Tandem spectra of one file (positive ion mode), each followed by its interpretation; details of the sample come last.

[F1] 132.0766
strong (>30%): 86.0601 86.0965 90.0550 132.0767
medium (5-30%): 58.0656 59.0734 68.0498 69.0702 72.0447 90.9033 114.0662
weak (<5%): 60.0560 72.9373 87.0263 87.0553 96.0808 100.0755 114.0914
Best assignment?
C4H9N3O2, seen as [M+H]+; assigned to Creatine, CN(CC(=O)O)C(=N)N. Likely class: Carboxylic acids and derivatives. Retention time: 0.3 min.
Chance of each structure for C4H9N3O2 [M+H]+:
- Creatine, CN(CC(=O)O)C(=N)N: 0.90
- something else: 0.10
Peaks:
- m/z 58.0656 C3H8N+ (loss of CH2N2O2)
- m/z 72.0447 C3H6NO+ (loss of CH4N2O)
- m/z 90.0550 C3H8NO2+ (loss of CH2N2)
- m/z 114.0662 C4H8N3O+ (loss of H2O)
- m/z 132.0767 precursor

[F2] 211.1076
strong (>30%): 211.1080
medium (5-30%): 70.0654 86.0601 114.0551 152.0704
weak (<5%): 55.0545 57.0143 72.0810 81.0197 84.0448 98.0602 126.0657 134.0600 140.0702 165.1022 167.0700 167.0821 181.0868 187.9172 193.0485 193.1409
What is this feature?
Likely formula C10H14N2O3 ([M+H]+, ion C10H15N2O3+). Likely class: Carboxylic acids and derivatives. Retention time: 0.5 min.
Chance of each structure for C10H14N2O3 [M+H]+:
- Cyclic-Pro-hyp, O=C1C2CC(O)CN2C(=O)C2CCCN12: 0.45
- something else: 0.55
Peaks:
- m/z 55.0545 C4H7+ (loss of C6H8N2O3)
- m/z 70.0654 C4H8N+ (loss of C6H7NO3)
- m/z 72.0810 C4H10N+ (loss of C6H5NO3)
- m/z 84.0448 C4H6NO+ (loss of C6H9NO2)
- m/z 86.0601 C4H8NO+ (loss of C6H7NO2)
- m/z 98.0602 C5H8NO+ (loss of C5H7NO2)
- m/z 114.0551 C5H8NO2+ (loss of C5H7NO)
- m/z 134.0600 C8H8NO+ (loss of C2H7NO2)
- m/z 140.0702 C7H10NO2+ (loss of C3H5NO)
- m/z 152.0704 C8H10NO2+ (loss of C2H5NO)
- m/z 165.1022 C9H13N2O+ (loss of CH2O2)
- m/z 167.0700 C9H11O3+ (loss of CH4N2)
- m/z 167.0821 C8H11N2O2+ (loss of C2H4O)
- m/z 211.1080 precursor

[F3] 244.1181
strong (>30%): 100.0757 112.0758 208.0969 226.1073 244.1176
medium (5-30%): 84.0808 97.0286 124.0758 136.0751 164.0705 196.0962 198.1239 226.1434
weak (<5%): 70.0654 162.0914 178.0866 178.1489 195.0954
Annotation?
Ion formula C11H18NO5+; adduct and structure open. Likely class: Organooxygen compounds. Retention time: 0.5 min.
Chance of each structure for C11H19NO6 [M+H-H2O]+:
- O=C1CCCCN1CC1(O)OC(CO)C(O)C1O (in silico): 0.09
- O=C1CCCCN1CC1(O)OCC(O)C(O)C1O (in silico): 0.04
- something else: 0.87
Peaks:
- m/z 70.0654 C4H8N+ (loss of C7H10O5)
- m/z 84.0808 C5H10N+ (loss of C6H8O5)
- m/z 97.0286 C5H5O2+ (loss of C6H13NO3)
- m/z 100.0757 C5H10NO+ (loss of C6H8O4)
- m/z 112.0758 C6H10NO+ (loss of C5H8O4)
- m/z 124.0758 C7H10NO+ (loss of C4H8O4)
- m/z 136.0751 C8H10NO+ (loss of C3H8O4)
- m/z 164.0705 C9H10NO2+ (loss of C2H8O3)
- m/z 178.0866 C10H12NO2+ (loss of CH6O3)
- m/z 196.0962 C10H14NO3+ (loss of CH4O2)
- m/z 208.0969 C11H14NO3+ (loss of 2 H2O)
- m/z 226.1073 C11H16NO4+ (loss of H2O)
- m/z 244.1176 precursor

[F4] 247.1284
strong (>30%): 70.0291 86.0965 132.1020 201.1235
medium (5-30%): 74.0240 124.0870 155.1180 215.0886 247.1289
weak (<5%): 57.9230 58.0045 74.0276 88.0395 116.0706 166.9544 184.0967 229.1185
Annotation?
Likely formula C10H18N2O5 ([M+H]+, ion C10H19N2O5+). Retention time: 0.6 min.
Chance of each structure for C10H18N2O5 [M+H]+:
- beta-Aspartylleucine, CC(C)CC(NC(=O)CC(N)C(=O)O)C(=O)O: 0.43
- Asp-Ile, CCC(C)C(NC(=O)C(N)CC(=O)O)C(=O)O: 0.03
- something else: 0.54
Peaks:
- m/z 70.0291 C3H4NO+ (loss of C7H15NO4)
- m/z 74.0240 C2H4NO2+ (loss of C8H15NO3)
- m/z 86.0965 C5H12N+ (loss of C5H7NO5)
- m/z 88.0395 C3H6NO2+ (loss of C7H13NO3)
- m/z 116.0706 C5H10NO2+ (loss of C5H9NO3)
- m/z 132.1020 C6H14NO2+ (loss of C4H5NO3)
- m/z 155.1180 C8H15N2O+ (loss of C2H4O4)
- m/z 201.1235 C9H17N2O3+ (loss of CH2O2)
- m/z 229.1185 C10H17N2O4+ (loss of H2O)
- m/z 247.1289 precursor

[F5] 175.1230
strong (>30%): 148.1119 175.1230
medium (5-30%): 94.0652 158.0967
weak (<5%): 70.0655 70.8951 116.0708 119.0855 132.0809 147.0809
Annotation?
Likely formula C11H14N2 ([M+H]+, ion C11H15N2+). Retention time: 0.7 min.
Peaks:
- m/z 70.0655 C4H8N+ (loss of C7H7N)
- m/z 94.0652 C6H8N+ (loss of C5H7N)
- m/z 119.0855 C9H11+ (loss of C2H4N2)
- m/z 132.0809 C9H10N+ (loss of C2H5N)
- m/z 148.1119 C10H14N+ (loss of HCN)
- m/z 158.0967 C11H12N+ (loss of NH3)
- m/z 175.1230 precursor

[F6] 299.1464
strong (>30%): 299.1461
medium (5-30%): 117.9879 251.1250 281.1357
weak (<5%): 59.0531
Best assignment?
Ion formula C13H24NaO6+; adduct and structure open. Retention time: 1.5 min.
Peaks:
- m/z 251.1250 C12H20NaO4+ (loss of CH4O2)
- m/z 281.1357 C13H22NaO5+ (loss of H2O)
- m/z 299.1461 precursor

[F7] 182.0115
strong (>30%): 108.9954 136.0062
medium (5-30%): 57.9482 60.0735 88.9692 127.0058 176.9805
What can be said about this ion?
Likely formula C4H7NO5S ([M+H]+, ion C4H8NO5S+). Retention time: 1.6 min.
Chance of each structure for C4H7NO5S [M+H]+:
- O=C(O)C=NCCS(=O)(=O)O (in silico): 0.14
- 2-(diformylamino)ethanesulfonic acid, O=CN(C=O)CCS(=O)(=O)O: 0.04
- something else: 0.82
Peaks:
- m/z 88.9692 C2HO2S+ (loss of C2H7NO3)
- m/z 108.9954 C2H5O3S+ (loss of C2H3NO2)
- m/z 127.0058 C2H7O4S+ (loss of C2HNO)
- m/z 136.0062 C3H6NO3S+ (loss of CH2O2)

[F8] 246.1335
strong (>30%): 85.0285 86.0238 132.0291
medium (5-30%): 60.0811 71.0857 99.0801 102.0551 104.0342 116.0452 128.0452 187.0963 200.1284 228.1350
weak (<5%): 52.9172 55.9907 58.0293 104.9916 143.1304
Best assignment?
[M+H]+ of CAR 4:1;O, C11H19NO5 (rule-based lipid annotation). Retention time: 1.6 min.
Peaks:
- m/z 58.0293 C2H4NO+ (loss of C9H16O4)
- m/z 60.0811 C3H10N+ (loss of C8H10O5)
- m/z 71.0857 C5H11+ (loss of C6H9NO5)
- m/z 85.0285 C4H5O2+ (loss of C7H15NO3)
- m/z 86.0238 C3H4NO2+ (loss of C8H16O3)
- m/z 99.0801 C6H11O+ (loss of C5H9NO4)
- m/z 102.0551 C4H8NO2+ (loss of C7H12O3)
- m/z 104.0342 C3H6NO3+ (loss of C8H14O2)
- m/z 132.0291 C4H6NO4+ (loss of C7H14O)
- m/z 187.0963 C9H15O4+ (loss of C2H5NO)
- m/z 200.1284 C10H18NO3+ (loss of CH2O2)

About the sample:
Source given for the study: environmental samples
Instrument: Q Exactive
Preparation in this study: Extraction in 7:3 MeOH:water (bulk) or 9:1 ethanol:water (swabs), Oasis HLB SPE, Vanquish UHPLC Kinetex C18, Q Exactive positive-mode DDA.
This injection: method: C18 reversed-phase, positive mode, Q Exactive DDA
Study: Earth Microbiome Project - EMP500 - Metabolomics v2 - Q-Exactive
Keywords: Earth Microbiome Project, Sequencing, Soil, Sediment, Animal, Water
